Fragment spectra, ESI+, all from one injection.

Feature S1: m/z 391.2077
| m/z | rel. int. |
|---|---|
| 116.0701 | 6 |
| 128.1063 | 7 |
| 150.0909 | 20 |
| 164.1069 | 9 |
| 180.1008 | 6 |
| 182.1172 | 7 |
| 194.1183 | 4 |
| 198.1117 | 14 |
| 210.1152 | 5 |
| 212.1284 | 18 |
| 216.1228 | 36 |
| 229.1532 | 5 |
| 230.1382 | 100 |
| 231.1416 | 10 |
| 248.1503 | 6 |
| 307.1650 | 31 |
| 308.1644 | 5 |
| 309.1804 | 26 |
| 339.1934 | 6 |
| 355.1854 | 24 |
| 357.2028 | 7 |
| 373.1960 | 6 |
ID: C17H31N2O8+; most likely C17H30N2O8 as [M+H]+. No structure assigned. RT = 1.5 min.
Ranked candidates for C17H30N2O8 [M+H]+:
  CC(C)CC(NCC(=O)C(O)C(O)C(O)CO)C(=O)N1CCCC1C(=O)O (in silico) 0.17
  CCC(C)C(NCC(=O)C(O)C(O)C(O)CO)C(=O)N1CCCC1C(=O)O (in silico) 0.03
  something else 0.80
Peak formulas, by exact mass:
  116.0701 C5H10NO2+
  128.1063 C7H14NO+
  150.0909 C9H12NO+
  164.1069 C10H14NO+
  180.1008 C10H14NO2+
  182.1172 C10H16NO2+
  198.1117 C10H16NO3+ (loss of C7H15NO5)
  212.1284 C11H18NO3+ (loss of C6H13NO5)
  216.1228 C10H18NO4+ (loss of C7H13NO4)
  229.1532 C11H21N2O3+ (loss of C6H10O5)
  230.1382 C11H20NO4+ (loss of C6H11NO4)
  307.1650 C16H23N2O4+ (loss of CH8O4)
  309.1804 C16H25N2O4+ (loss of CH6O4)
  355.1854 C17H27N2O6+ (loss of 2 H2O)
  373.1960 C17H29N2O7+ (loss of H2O)

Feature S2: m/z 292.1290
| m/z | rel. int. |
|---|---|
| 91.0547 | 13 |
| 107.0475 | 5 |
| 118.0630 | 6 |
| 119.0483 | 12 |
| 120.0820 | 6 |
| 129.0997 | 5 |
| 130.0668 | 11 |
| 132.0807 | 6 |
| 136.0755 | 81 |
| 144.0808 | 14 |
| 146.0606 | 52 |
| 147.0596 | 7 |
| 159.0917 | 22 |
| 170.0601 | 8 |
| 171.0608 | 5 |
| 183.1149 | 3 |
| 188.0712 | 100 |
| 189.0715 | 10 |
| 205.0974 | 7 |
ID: The ion is C14H18N3O4+. RT = 1.6 min.
Ranked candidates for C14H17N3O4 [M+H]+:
  NC(CO)C(=O)NC(Cc1c[nH]c2ccccc12)C(=O)O 0.30
  Trp-Ser, NC(Cc1c[nH]c2ccccc12)C(=O)NC(CO)C(=O)O 0.03
  something else 0.67
Peak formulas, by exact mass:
  91.0547 C7H7+
  119.0483 C8H7O+ (loss of C6H11N3O3)
  132.0807 C9H10N+ (loss of C5H8N2O4)
  136.0755 C8H10NO+ (loss of C6H8N2O3)
  144.0808 C10H10N+ (loss of C4H8N2O4)
  146.0606 C9H8NO+ (loss of C5H10N2O3)
  159.0917 C10H11N2+ (loss of C4H7NO4)
  170.0601 C11H8NO+ (loss of C3H10N2O3)
  188.0712 C11H10NO2+ (loss of C3H8N2O2)
  205.0974 C11H13N2O2+ (loss of C3H5NO2)

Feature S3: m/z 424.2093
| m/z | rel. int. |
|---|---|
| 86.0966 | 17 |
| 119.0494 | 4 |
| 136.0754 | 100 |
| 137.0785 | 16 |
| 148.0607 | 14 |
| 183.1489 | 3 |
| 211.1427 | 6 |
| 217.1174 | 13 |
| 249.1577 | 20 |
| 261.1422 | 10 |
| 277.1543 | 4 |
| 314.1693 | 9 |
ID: C20H30N3O7+; most likely C20H29N3O7 as [M+H]+. No structure assigned. RT = 1.6 min.
Ranked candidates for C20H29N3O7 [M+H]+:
  Tyr-Leu-Glu, CC(C)CC(NC(=O)C(N)Cc1ccc(O)cc1)C(=O)NC(CCC(=O)O)C(=O)O 0.49
  Tyr-Ile-Glu, CCC(C)C(NC(=O)C(N)Cc1ccc(O)cc1)C(=O)NC(CCC(=O)O)C(=O)O 0.05
  something else 0.46
Peak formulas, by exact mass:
  86.0966 C5H12N+
  136.0754 C8H10NO+
  148.0607 C5H10NO4+
  211.1427 C11H19N2O2+
  217.1174 C9H17N2O4+
  277.1543 C15H21N2O3+ (loss of C5H9NO4)
  314.1693 C14H24N3O5+ (loss of C6H6O2)

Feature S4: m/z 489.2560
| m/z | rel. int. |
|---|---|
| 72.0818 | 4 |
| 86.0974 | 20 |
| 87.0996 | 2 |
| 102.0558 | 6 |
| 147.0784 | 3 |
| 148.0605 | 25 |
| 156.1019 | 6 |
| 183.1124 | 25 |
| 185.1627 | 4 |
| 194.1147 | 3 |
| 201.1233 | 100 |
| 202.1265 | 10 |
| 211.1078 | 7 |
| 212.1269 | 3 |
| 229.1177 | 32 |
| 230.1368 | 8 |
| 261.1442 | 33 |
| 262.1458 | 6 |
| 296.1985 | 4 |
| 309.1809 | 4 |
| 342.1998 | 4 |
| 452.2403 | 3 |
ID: C21H37N4O9+; most likely C21H36N4O9 as [M+H]+. No structure assigned. Likely class: Polypeptides. RT = 1.6 min.
Ranked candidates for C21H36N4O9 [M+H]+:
  CC(C)CC(NC(=O)C(NC(=O)C(N)CCC(=O)O)C(C)C)C(=O)NC(CCC(=O)O)C(=O)O (in silico) 0.11
  something else 0.89
Peak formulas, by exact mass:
  148.0605 C5H10NO4+
  156.1019 C8H14NO2+
  183.1124 C9H15N2O2+
  201.1233 C9H17N2O3+
  211.1078 C10H15N2O3+
  229.1177 C10H17N2O4+
  261.1442 C11H21N2O5+
  309.1809 C16H25N2O4+ (loss of C5H12N2O5)

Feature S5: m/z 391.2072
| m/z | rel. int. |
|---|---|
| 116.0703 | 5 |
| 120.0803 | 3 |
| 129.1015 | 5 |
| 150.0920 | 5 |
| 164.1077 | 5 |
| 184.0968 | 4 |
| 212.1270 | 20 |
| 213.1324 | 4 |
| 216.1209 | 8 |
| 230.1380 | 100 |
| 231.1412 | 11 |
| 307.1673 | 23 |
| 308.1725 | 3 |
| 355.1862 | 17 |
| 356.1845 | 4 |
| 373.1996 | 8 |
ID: C17H31N2O8+; most likely C17H30N2O8 as [M+H]+. No structure assigned. Likely class: Carboxylic acids and derivatives. RT = 1.8 min.
Ranked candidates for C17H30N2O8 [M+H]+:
  CC(C)CC(NCC(=O)C(O)C(O)C(O)CO)C(=O)N1CCCC1C(=O)O (in silico) 0.17
  CCC(C)C(NCC(=O)C(O)C(O)C(O)CO)C(=O)N1CCCC1C(=O)O (in silico) 0.03
  something else 0.80
Peak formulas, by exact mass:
  116.0703 C5H10NO2+
  129.1015 C6H13N2O+
  150.0920 C9H12NO+
  212.1270 C11H18NO3+ (loss of C6H13NO5)
  230.1380 C11H20NO4+ (loss of C6H11NO4)
  355.1862 C17H27N2O6+ (loss of 2 H2O)

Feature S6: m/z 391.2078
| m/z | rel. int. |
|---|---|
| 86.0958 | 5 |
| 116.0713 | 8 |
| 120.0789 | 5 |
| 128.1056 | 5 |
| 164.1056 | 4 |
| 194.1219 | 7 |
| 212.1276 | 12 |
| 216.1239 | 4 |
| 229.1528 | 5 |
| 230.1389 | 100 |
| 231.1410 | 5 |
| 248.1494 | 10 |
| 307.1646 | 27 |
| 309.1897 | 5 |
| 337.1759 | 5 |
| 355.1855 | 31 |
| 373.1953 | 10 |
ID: C17H31N2O8+; most likely C17H30N2O8 as [M+H]+. No structure assigned. Likely class: Carboxylic acids and derivatives. RT = 1.8 min.
Ranked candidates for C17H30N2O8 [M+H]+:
  CC(C)CC(NCC(=O)C(O)C(O)C(O)CO)C(=O)N1CCCC1C(=O)O (in silico) 0.17
  CCC(C)C(NCC(=O)C(O)C(O)C(O)CO)C(=O)N1CCCC1C(=O)O (in silico) 0.03
  something else 0.80
Peak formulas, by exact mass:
  86.0958 C5H12N+
  116.0713 C5H10NO2+
  212.1276 C11H18NO3+ (loss of C6H13NO5)
  230.1389 C11H20NO4+ (loss of C6H11NO4)
  248.1494 C11H22NO5+ (loss of C6H9NO3)
  307.1646 C16H23N2O4+ (loss of CH8O4)
  309.1897 C14H29O7+ (loss of C3H2N2O)
  337.1759 C17H25N2O5+ (loss of 3 H2O)
  355.1855 C17H27N2O6+ (loss of 2 H2O)
  373.1953 C17H29N2O7+ (loss of H2O)

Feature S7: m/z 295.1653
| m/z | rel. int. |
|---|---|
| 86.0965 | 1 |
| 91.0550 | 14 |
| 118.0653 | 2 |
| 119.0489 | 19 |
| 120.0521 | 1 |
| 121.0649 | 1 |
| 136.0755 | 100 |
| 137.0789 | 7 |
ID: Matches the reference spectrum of H-Tyr-Leu-OH. Formula C15H22N2O4, ion [M+H]+, structure CC(C)CC(NC(=O)C(N)Cc1ccc(O)cc1)C(=O)O. Alternative with the same formula: H-Tyr-Ile-OH (CCC(C)C(NC(=O)C(N)Cc1ccc(O)cc1)C(=O)O). Belongs to Carboxylic acids and derivatives. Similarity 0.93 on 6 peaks. RT = 2.2 min.
Peak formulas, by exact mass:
  86.0965 C5H12N+
  91.0550 C7H7+
  119.0489 C8H7O+ (loss of C7H16N2O3)
  121.0649 C8H9O+ (loss of C7H14N2O3)
  136.0755 C8H10NO+ (loss of C7H13NO3)

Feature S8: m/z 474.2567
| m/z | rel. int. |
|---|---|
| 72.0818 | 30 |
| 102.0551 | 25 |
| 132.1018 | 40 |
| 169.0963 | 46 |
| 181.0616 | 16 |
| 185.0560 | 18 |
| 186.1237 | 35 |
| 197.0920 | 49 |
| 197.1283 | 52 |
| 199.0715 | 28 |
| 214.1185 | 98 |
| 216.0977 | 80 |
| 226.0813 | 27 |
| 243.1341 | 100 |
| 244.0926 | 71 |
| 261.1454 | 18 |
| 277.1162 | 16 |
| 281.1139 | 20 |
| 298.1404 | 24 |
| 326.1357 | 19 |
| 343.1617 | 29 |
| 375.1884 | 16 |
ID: C20H36N5O8+; most likely C20H35N5O8 as [M+H]+. No structure assigned. RT = 2.3 min.
Ranked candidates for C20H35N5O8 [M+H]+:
  CC(C)CC(NC(=O)C(CCC(=O)O)NC(=O)C(CC(N)=O)NC(=O)C(N)C(C)C)C(=O)O (in silico) 0.11
  CCC(C)C(NC(=O)C(CCC(=O)O)NC(=O)C(CC(N)=O)NC(=O)C(N)C(C)C)C(=O)O (in silico) 0.04
  something else 0.85
Peak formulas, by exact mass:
  102.0551 C4H8NO2+
  132.1018 C6H14NO2+
  169.0963 C8H13N2O2+
  185.0560 C7H9N2O4+
  186.1237 C8H16N3O2+
  197.0920 C9H13N2O3+
  197.1283 C10H17N2O2+
  199.0715 C8H11N2O4+
  214.1185 C9H16N3O3+
  216.0977 C8H14N3O4+
  226.0813 C9H12N3O4+
  243.1341 C11H19N2O4+
  244.0926 C9H14N3O5+
  261.1454 C14H19N3O2+•
  281.1139 C13H17N2O5+ (loss of C7H19N3O3)

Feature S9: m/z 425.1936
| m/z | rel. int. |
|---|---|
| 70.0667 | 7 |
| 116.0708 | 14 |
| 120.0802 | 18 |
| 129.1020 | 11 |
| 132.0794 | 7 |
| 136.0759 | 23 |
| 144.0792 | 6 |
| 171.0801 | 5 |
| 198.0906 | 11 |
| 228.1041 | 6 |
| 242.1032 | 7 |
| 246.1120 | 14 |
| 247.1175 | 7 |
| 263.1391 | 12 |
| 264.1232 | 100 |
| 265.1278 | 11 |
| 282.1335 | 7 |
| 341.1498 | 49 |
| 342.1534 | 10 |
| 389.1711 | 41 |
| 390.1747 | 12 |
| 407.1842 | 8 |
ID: C20H29N2O8+; most likely C20H28N2O8 as [M+H]+. No structure assigned. RT = 2.6 min.
Ranked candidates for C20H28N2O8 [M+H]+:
  O=C(CNC(Cc1ccccc1)C(=O)N1CCCC1C(=O)O)C(O)C(O)C(O)CO (in silico) 0.19
  O=C(O)C1CCCN1C(=O)C(Cc1ccccc1)NCC1(O)OC(CO)C(O)C1O (in silico) 0.04
  something else 0.77
Peak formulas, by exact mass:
  116.0708 C5H10NO2+
  120.0802 C8H10N+
  129.1020 C6H13N2O+
  136.0759 C8H10NO+
  171.0801 C12H11O+
  198.0906 C13H12NO+
  246.1120 C14H16NO3+ (loss of C6H13NO5)
  247.1175 C11H19O6+ (loss of C9H10N2O2)
  263.1391 C14H19N2O3+ (loss of C6H10O5)
  264.1232 C14H18NO4+ (loss of C6H11NO4)
  282.1335 C14H20NO5+ (loss of C6H9NO3)
  341.1498 C19H21N2O4+ (loss of CH8O4)
  389.1711 C20H25N2O6+ (loss of 2 H2O)

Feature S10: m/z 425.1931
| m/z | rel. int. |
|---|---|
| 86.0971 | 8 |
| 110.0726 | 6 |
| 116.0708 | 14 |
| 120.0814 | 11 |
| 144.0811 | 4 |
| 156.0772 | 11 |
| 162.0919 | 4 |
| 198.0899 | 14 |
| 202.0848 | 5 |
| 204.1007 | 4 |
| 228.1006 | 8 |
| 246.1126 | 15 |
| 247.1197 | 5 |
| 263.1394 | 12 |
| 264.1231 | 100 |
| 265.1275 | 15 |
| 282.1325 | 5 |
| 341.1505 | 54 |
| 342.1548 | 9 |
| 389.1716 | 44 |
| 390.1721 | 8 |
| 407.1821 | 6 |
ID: C20H29N2O8+; most likely C20H28N2O8 as [M+H]+. No structure assigned. Likely class: Carboxylic acids and derivatives. RT = 2.6 min.
Ranked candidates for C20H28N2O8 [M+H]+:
  O=C(CNC(Cc1ccccc1)C(=O)N1CCCC1C(=O)O)C(O)C(O)C(O)CO (in silico) 0.19
  O=C(O)C1CCCN1C(=O)C(Cc1ccccc1)NCC1(O)OC(CO)C(O)C1O (in silico) 0.04
  something else 0.77
Peak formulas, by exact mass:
  86.0971 C5H12N+
  116.0708 C5H10NO2+
  120.0814 C8H10N+
  162.0919 C10H12NO+
  198.0899 C13H12NO+
  202.0848 C12H12NO2+
  228.1006 C14H14NO2+ (loss of C6H15NO6)
  246.1126 C14H16NO3+ (loss of C6H13NO5)
  263.1394 C14H19N2O3+ (loss of C6H10O5)
  264.1231 C14H18NO4+ (loss of C6H11NO4)
  282.1325 C14H20NO5+ (loss of C6H9NO3)
  341.1505 C19H21N2O4+ (loss of CH8O4)
  389.1716 C20H25N2O6+ (loss of 2 H2O)
  407.1821 C20H27N2O7+ (loss of H2O)

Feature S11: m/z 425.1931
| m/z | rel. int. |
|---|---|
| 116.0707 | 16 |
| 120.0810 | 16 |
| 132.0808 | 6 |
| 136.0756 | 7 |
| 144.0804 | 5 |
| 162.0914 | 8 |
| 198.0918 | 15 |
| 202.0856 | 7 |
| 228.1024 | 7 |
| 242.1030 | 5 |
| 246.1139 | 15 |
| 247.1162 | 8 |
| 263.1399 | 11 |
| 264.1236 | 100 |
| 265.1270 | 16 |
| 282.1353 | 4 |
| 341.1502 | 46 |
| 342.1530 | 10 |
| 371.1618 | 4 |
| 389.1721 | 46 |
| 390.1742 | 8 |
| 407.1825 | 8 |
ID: C20H29N2O8+; most likely C20H28N2O8 as [M+H]+. No structure assigned. Likely class: Carboxylic acids and derivatives. RT = 2.7 min.
Ranked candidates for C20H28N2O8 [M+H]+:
  O=C(CNC(Cc1ccccc1)C(=O)N1CCCC1C(=O)O)C(O)C(O)C(O)CO (in silico) 0.19
  O=C(O)C1CCCN1C(=O)C(Cc1ccccc1)NCC1(O)OC(CO)C(O)C1O (in silico) 0.04
  something else 0.77
Peak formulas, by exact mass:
  116.0707 C5H10NO2+
  120.0810 C8H10N+
  132.0808 C9H10N+
  136.0756 C8H10NO+
  144.0804 C10H10N+
  162.0914 C10H12NO+
  198.0918 C13H12NO+
  202.0856 C12H12NO2+
  228.1024 C14H14NO2+ (loss of C6H15NO6)
  242.1030 C11H16NO5+ (loss of C9H13NO3)
  246.1139 C17H14N2+•
  247.1162 C11H19O6+ (loss of C9H10N2O2)
  264.1236 C14H18NO4+ (loss of C6H11NO4)
  341.1502 C19H21N2O4+ (loss of CH8O4)
  407.1825 C20H27N2O7+ (loss of H2O)

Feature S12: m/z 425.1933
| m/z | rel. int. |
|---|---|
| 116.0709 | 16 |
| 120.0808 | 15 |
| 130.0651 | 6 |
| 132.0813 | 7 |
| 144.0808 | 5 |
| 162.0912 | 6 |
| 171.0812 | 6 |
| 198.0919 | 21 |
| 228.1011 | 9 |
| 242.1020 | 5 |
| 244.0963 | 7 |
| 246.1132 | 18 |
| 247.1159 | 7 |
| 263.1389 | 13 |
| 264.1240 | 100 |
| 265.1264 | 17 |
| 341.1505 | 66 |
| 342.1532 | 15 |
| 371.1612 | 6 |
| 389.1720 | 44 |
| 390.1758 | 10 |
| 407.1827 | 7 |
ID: C20H29N2O8+; most likely C20H28N2O8 as [M+H]+. No structure assigned. Likely class: Carboxylic acids and derivatives. RT = 2.7 min.
Ranked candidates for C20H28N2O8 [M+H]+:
  O=C(CNC(Cc1ccccc1)C(=O)N1CCCC1C(=O)O)C(O)C(O)C(O)CO (in silico) 0.19
  O=C(O)C1CCCN1C(=O)C(Cc1ccccc1)NCC1(O)OC(CO)C(O)C1O (in silico) 0.04
  something else 0.77
Peak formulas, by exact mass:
  116.0709 C5H10NO2+
  120.0808 C8H10N+
  130.0651 C9H8N+
  132.0813 C9H10N+
  144.0808 C10H10N+
  162.0912 C10H12NO+
  198.0919 C13H12NO+
  228.1011 C14H14NO2+ (loss of C6H15NO6)
  242.1020 C11H16NO5+ (loss of C9H13NO3)
  244.0963 C14H14NO3+ (loss of C6H15NO5)
  246.1132 C14H16NO3+ (loss of C6H13NO5)
  263.1389 C14H19N2O3+ (loss of C6H10O5)
  264.1240 C17H16N2O+•
  341.1505 C19H21N2O4+ (loss of CH8O4)
  371.1612 C20H23N2O5+ (loss of 3 H2O)

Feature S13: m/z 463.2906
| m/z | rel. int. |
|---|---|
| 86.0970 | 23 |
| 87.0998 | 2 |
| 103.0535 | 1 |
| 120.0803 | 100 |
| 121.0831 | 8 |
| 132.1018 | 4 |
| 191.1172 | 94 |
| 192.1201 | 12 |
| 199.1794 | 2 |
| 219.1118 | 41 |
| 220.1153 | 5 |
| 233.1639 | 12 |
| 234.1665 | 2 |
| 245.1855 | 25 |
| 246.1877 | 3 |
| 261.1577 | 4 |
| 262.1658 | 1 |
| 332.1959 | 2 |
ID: C24H39N4O5+; most likely C24H38N4O5 as [M+H]+. No structure assigned. Likely class: Polypeptides. RT = 3.9 min.
Ranked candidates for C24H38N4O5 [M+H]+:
  CC(C)CC(NC(=O)C(CC(C)C)NC(=O)C(Cc1ccccc1)NC(=O)C(C)N)C(=O)O (in silico) 0.14
  CCC(C)C(NC(=O)C(CC(C)C)NC(=O)C(Cc1ccccc1)NC(=O)C(C)N)C(=O)O (in silico) 0.04
  something else 0.82
Peak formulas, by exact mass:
  86.0970 C5H12N+
  120.0803 C8H10N+
  191.1172 C11H15N2O+
  219.1118 C12H15N2O2+
  233.1639 C14H21N2O+
  245.1855 C12H25N2O3+

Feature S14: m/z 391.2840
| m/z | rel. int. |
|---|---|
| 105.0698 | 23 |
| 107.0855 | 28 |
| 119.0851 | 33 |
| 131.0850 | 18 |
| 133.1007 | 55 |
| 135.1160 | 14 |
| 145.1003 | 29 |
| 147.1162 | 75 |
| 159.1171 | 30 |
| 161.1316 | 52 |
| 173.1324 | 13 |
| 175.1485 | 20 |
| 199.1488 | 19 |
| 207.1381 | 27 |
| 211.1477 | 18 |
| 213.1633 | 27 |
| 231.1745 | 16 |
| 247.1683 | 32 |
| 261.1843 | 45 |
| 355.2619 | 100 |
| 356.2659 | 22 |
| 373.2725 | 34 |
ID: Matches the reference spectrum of cholic acid. Formula C24H40O5, ion [M+H-H2O]+, structure C(CC(C)C1CCC2C3C(O)CC4CC(O)CCC4(C)C3CC(O)C12C)C(=O)O. (Steroids and steroid derivatives). RT = 4.7 min.
Peak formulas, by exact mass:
  105.0698 C8H9+
  107.0855 C8H11+
  119.0851 C9H11+
  131.0850 C10H11+
  133.1007 C10H13+
  135.1160 C10H15+
  145.1003 C11H13+
  147.1162 C11H15+
  159.1171 C12H15+
  161.1316 C12H17+
  173.1324 C13H17+
  175.1485 C13H19+
  207.1381 C13H19O2+ (loss of C11H20O2)
  211.1477 C16H19+ (loss of C8H20O4)
  213.1633 C16H21+ (loss of C8H18O4)
  231.1745 C16H23O+ (loss of C8H16O3)
  247.1683 C16H23O2+ (loss of C8H16O2)
  261.1843 C17H25O2+ (loss of C7H14O2)
  355.2619 C24H35O2+ (loss of 2 H2O)
  373.2725 C24H37O3+ (loss of H2O)

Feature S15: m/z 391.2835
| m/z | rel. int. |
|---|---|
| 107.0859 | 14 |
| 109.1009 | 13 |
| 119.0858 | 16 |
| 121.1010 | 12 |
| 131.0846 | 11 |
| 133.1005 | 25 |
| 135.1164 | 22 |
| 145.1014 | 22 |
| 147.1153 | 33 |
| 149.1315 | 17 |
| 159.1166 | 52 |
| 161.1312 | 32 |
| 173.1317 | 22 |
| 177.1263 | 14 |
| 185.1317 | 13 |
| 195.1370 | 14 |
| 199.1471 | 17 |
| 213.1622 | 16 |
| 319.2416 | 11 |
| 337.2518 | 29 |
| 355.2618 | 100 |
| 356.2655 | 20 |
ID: C24H39O4+; most likely C24H38O4 as [M+H]+. No structure assigned. Likely class: Steroids and steroid derivatives. RT = 4.8 min.
Ranked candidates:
  CC(CCC(=O)O)C1CCC2C3CC(=O)C4CC(O)CCC4(C)C3CCC12C as [M+H]+ 0.16
  3beta,7beta-Dihydroxychol-5-en-24-oic Acid, CC(CCC(=O)O)C1CCC2C3C(O)C=C4CC(O)CCC4(C)C3CCC12C as [M+H]+ 0.06
  Muricholic acid, CC(CCC(=O)O)C1CCC2C3C(O)C(O)C4CC(O)CCC4(C)C3CCC12C as [M+H-H2O]+ 0.04
  12alpha-hydroxy-3-oxo-5beta-cholan-24-oate, CC(CCC(=O)O)C1CCC2C3CCC4CC(=O)CCC4(C)C3CC(O)C12C as [M+H]+ 0.04
  something else 0.70
Peak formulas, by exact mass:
  107.0859 C8H11+
  109.1009 C8H13+
  119.0858 C9H11+
  121.1010 C9H13+
  131.0846 C10H11+
  133.1005 C10H13+
  135.1164 C10H15+
  145.1014 C11H13+
  149.1315 C11H17+
  159.1166 C12H15+
  161.1312 C12H17+
  173.1317 C13H17+
  177.1263 C12H17O+
  185.1317 C14H17+
  195.1370 C12H19O2+ (loss of C12H20O2)
  199.1471 C15H19+ (loss of C9H20O4)
  213.1622 C16H21+ (loss of C8H18O4)
  319.2416 C24H31+ (loss of H8O4)
  337.2518 C24H33O+ (loss of 3 H2O)
  355.2618 C24H35O2+ (loss of 2 H2O)

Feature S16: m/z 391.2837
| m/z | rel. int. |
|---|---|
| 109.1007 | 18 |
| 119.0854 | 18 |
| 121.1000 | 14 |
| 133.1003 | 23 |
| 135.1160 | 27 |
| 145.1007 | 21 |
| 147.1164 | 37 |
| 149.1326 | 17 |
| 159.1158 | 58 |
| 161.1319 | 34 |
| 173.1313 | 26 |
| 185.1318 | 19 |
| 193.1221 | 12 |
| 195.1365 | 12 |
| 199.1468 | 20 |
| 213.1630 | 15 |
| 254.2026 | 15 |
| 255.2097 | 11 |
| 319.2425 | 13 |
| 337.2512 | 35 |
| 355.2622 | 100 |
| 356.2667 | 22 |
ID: C24H39O4+; most likely C24H38O4 as [M+H]+. No structure assigned. Likely class: Steroids and steroid derivatives. RT = 4.9 min.
Ranked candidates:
  CC(CCC(=O)O)C1CCC2C3CC(=O)C4CC(O)CCC4(C)C3CCC12C as [M+H]+ 0.16
  3beta,7beta-Dihydroxychol-5-en-24-oic Acid, CC(CCC(=O)O)C1CCC2C3C(O)C=C4CC(O)CCC4(C)C3CCC12C as [M+H]+ 0.06
  Muricholic acid, CC(CCC(=O)O)C1CCC2C3C(O)C(O)C4CC(O)CCC4(C)C3CCC12C as [M+H-H2O]+ 0.04
  12alpha-hydroxy-3-oxo-5beta-cholan-24-oate, CC(CCC(=O)O)C1CCC2C3CCC4CC(=O)CCC4(C)C3CC(O)C12C as [M+H]+ 0.04
  something else 0.70
Peak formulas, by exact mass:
  109.1007 C8H13+
  119.0854 C9H11+
  121.1000 C9H13+
  133.1003 C10H13+
  135.1160 C10H15+
  145.1007 C11H13+
  147.1164 C11H15+
  149.1326 C11H17+
  159.1158 C12H15+
  161.1319 C12H17+
  173.1313 C13H17+
  185.1318 C14H17+
  193.1221 C12H17O2+ (loss of C12H22O2)
  195.1365 C12H19O2+ (loss of C12H20O2)
  199.1468 C15H19+ (loss of C9H20O4)
  213.1630 C16H21+ (loss of C8H18O4)
  254.2026 C19H26+•
  255.2097 C19H27+ (loss of C5H12O4)
  319.2425 C24H31+ (loss of H8O4)
  337.2512 C24H33O+ (loss of 3 H2O)
  355.2622 C24H35O2+ (loss of 2 H2O)

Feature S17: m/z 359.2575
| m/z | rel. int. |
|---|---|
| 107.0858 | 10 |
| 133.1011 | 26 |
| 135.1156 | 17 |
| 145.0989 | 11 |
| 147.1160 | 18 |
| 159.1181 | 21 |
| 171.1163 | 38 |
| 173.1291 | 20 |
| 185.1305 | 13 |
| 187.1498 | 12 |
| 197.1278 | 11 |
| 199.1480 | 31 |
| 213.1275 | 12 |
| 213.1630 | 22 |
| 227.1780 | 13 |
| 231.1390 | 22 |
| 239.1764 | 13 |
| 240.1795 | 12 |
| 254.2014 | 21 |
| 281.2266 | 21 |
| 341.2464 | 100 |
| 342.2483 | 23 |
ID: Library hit: CC(CC(=O)O)C1CCC2C3C(O)CC4CC(O)CCC4(C)C3CC(O)C12C; C23H38O5; [M+H-2H2O]+. RT = 4.9 min.
Peak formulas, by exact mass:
  107.0858 C8H11+
  133.1011 C10H13+
  135.1156 C10H15+
  147.1160 C11H15+
  171.1163 C13H15+ (loss of C10H20O3)
  199.1480 C15H19+ (loss of C8H16O3)
  213.1275 C15H17O+ (loss of C8H18O2)
  213.1630 C16H21+ (loss of C7H14O3)
  227.1780 C17H23+ (loss of C6H12O3)
  254.2014 C19H26+•
  281.2266 C21H29+ (loss of C2H6O3)
  341.2464 C23H33O2+ (loss of H2O)

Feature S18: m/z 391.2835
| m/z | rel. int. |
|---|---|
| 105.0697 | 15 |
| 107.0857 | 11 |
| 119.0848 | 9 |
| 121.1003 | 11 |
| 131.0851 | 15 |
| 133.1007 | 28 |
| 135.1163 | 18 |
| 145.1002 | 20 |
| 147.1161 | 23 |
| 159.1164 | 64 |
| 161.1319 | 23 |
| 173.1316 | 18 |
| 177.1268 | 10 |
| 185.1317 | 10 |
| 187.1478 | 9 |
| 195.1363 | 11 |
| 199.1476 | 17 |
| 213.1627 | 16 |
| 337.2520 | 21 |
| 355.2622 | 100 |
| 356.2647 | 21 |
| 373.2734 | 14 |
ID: The ion is C24H39O4+. RT = 5.0 min.
Peak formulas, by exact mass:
  105.0697 C8H9+
  107.0857 C8H11+
  119.0848 C9H11+
  121.1003 C9H13+
  131.0851 C10H11+
  133.1007 C10H13+
  135.1163 C10H15+
  145.1002 C11H13+
  147.1161 C11H15+
  159.1164 C12H15+
  161.1319 C12H17+
  173.1316 C13H17+
  177.1268 C12H17O+
  185.1317 C14H17+
  187.1478 C14H19+
  199.1476 C15H19+ (loss of C9H20O4)
  213.1627 C16H21+ (loss of C8H18O4)
  337.2520 C24H33O+ (loss of 3 H2O)
  355.2622 C24H35O2+ (loss of 2 H2O)
  373.2734 C24H37O3+ (loss of H2O)

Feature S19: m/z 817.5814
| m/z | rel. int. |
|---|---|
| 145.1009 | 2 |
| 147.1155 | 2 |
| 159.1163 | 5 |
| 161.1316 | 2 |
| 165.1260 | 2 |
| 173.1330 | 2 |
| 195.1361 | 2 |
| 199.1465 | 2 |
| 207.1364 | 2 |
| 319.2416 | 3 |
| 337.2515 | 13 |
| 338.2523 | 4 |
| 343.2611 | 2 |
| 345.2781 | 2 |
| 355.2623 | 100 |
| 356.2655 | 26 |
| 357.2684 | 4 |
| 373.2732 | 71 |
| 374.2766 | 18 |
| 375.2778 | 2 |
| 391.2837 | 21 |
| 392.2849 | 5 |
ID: The ion is C48H81O10+. RT = 5.0 min.
Ranked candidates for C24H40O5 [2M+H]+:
  cholic acid, CC(CCC(=O)O)C1CCC2C3C(O)CC4CC(O)CCC4(C)C3CC(O)C12C 0.30
  something else 0.70
Peak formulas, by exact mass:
  159.1163 C12H15+
  337.2515 C24H33O+
  355.2623 C24H35O2+
  373.2732 C24H37O3+
  391.2837 C24H39O4+

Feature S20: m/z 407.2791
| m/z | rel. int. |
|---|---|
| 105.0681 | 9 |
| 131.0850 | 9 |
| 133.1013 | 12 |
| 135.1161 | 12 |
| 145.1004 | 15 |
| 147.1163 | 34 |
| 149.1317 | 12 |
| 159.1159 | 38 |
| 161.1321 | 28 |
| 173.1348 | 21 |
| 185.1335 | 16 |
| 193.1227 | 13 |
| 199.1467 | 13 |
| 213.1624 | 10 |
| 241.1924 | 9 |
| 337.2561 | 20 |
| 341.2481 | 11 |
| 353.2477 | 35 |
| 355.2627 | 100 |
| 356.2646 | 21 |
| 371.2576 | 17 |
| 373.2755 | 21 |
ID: Level 3: related to the [M+H-H2O]+ ion of Muricholic acid, CC(CCC(=O)O)C1CCC2C3C(O)C(O)C4CC(O)CCC4(C)C3CCC12C, with +O (+15.9949 Da). (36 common, 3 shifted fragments) Ion formula C24H39O5+. Most simply an extra oxygen (hydroxylated or oxidized form), position undetermined. The formula is firmer than the structure. RT = 5.1 min.
Peak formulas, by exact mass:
  131.0850 C10H11+
  133.1013 C10H13+
  135.1161 C10H15+
  145.1004 C11H13+
  147.1163 C11H15+
  149.1317 C11H17+
  159.1159 C12H15+
  161.1321 C12H17+
  193.1227 C12H17O2+
  199.1467 C15H19+
  213.1624 C16H21+ (loss of C8H18O5)
  353.2477 C24H33O2+ (loss of 3 H2O)
  371.2576 C24H35O3+ (loss of 2 H2O)

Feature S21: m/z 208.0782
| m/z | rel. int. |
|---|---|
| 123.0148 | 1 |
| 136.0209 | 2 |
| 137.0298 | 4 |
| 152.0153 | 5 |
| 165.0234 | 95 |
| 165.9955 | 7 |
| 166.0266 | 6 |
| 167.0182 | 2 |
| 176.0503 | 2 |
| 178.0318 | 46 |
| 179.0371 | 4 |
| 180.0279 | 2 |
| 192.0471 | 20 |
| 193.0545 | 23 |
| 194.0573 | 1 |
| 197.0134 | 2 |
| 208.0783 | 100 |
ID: C11H14NOS+; most likely C11H13NOS as [M+H]+. No structure assigned. RT = 5.1 min.
Peak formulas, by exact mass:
  152.0153 C7H6NOS+ (loss of C4H8)
  165.0234 C8H7NOS+•
  178.0318 C9H8NOS+ (loss of C2H6)
  192.0471 C10H10NOS+ (loss of CH4)
  193.0545 C10H11NOS+•
  208.0783 C11H14NOS+ (precursor)

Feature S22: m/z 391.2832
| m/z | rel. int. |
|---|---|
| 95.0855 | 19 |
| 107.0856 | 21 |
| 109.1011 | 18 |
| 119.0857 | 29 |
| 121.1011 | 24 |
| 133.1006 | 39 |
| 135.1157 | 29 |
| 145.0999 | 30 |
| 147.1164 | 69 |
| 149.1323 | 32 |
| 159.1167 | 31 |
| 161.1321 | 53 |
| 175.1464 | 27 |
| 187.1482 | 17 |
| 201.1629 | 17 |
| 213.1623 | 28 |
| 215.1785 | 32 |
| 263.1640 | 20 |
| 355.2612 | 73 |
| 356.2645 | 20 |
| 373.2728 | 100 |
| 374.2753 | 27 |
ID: The ion is C24H39O4+. Likely class: Steroids and steroid derivatives. RT = 5.2 min.
Peak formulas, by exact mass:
  95.0855 C7H11+
  107.0856 C8H11+
  109.1011 C8H13+
  119.0857 C9H11+
  121.1011 C9H13+
  133.1006 C10H13+
  135.1157 C10H15+
  145.0999 C11H13+
  147.1164 C11H15+
  149.1323 C11H17+
  159.1167 C12H15+
  161.1321 C12H17+
  187.1482 C14H19+
  201.1629 C15H21+ (loss of C9H18O4)
  213.1623 C16H21+ (loss of C8H18O4)
  215.1785 C16H23+ (loss of C8H16O4)
  263.1640 C16H23O3+ (loss of C8H16O)
  355.2612 C24H35O2+ (loss of 2 H2O)
  373.2728 C24H37O3+ (loss of H2O)

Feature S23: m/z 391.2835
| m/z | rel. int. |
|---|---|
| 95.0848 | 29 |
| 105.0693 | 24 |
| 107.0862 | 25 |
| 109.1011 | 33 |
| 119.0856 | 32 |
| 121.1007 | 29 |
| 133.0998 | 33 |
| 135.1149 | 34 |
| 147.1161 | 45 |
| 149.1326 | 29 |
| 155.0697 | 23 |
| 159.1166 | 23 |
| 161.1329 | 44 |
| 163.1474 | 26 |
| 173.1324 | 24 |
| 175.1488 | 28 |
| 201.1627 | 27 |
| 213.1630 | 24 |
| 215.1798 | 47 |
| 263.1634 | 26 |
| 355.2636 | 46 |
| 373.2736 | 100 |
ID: C24H40O5, [M+H-H2O]+, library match (level 2). SMILES CC(CC(O)C(=O)O)C1CCC2C3CCC4CC(O)CCC4(C)C3CC(O)C12C The spectrum does not separate it from CC(CC(O)C(=O)O)C1CCC2C3C(O)CC4CC(O)CCC4(C)C3CCC12C. RT = 5.2 min.
Peak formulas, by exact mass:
  95.0848 C7H11+
  105.0693 C8H9+
  107.0862 C8H11+
  109.1011 C8H13+
  119.0856 C9H11+
  121.1007 C9H13+
  147.1161 C11H15+
  149.1326 C11H17+
  155.0697 C8H11O3+
  159.1166 C12H15+
  161.1329 C12H17+
  163.1474 C12H19+
  173.1324 C13H17+
  201.1627 C15H21+ (loss of C9H18O4)
  213.1630 C16H21+ (loss of C8H18O4)
  215.1798 C16H23+ (loss of C8H16O4)
  263.1634 C16H23O3+ (loss of C8H16O)
  373.2736 C24H37O3+ (loss of H2O)

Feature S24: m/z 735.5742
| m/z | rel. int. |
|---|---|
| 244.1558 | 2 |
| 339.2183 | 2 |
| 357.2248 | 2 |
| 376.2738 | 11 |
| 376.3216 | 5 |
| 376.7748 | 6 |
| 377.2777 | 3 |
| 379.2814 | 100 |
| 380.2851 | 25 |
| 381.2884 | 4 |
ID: The ion is C42H80NaO8+. Likely class: Glycerolipids. RT = 8.1 min.
Peak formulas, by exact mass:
  379.2814 C21H40NaO4+

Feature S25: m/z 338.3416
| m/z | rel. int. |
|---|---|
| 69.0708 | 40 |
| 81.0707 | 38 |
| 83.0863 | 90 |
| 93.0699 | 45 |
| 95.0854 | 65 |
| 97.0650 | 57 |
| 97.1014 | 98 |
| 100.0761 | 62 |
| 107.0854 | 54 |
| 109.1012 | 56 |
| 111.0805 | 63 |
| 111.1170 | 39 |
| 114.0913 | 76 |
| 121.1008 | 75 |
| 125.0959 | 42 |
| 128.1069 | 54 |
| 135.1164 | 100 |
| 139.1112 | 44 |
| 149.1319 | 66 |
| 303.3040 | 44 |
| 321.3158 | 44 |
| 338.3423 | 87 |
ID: The ion is C22H44NO+. Likely class: Fatty Acyls. RT = 9.2 min.
Peak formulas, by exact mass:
  81.0707 C6H9+
  83.0863 C6H11+
  93.0699 C7H9+
  95.0854 C7H11+
  97.0650 C6H9O+
  97.1014 C7H13+
  100.0761 C5H10NO+
  107.0854 C8H11+
  109.1012 C8H13+
  111.0805 C7H11O+
  111.1170 C8H15+
  114.0913 C6H12NO+
  121.1008 C9H13+
  125.0959 C8H13O+
  128.1069 C7H14NO+
  135.1164 C10H15+
  139.1112 C9H15O+ (loss of C13H29N)
  149.1319 C11H17+ (loss of C11H27NO)
  303.3040 C22H39+ (loss of H2O + NH3)
  321.3158 C22H41O+ (loss of NH3)
  338.3423 C22H44NO+ (precursor)

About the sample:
Organism: Mus musculus
MS platform: impact
Method: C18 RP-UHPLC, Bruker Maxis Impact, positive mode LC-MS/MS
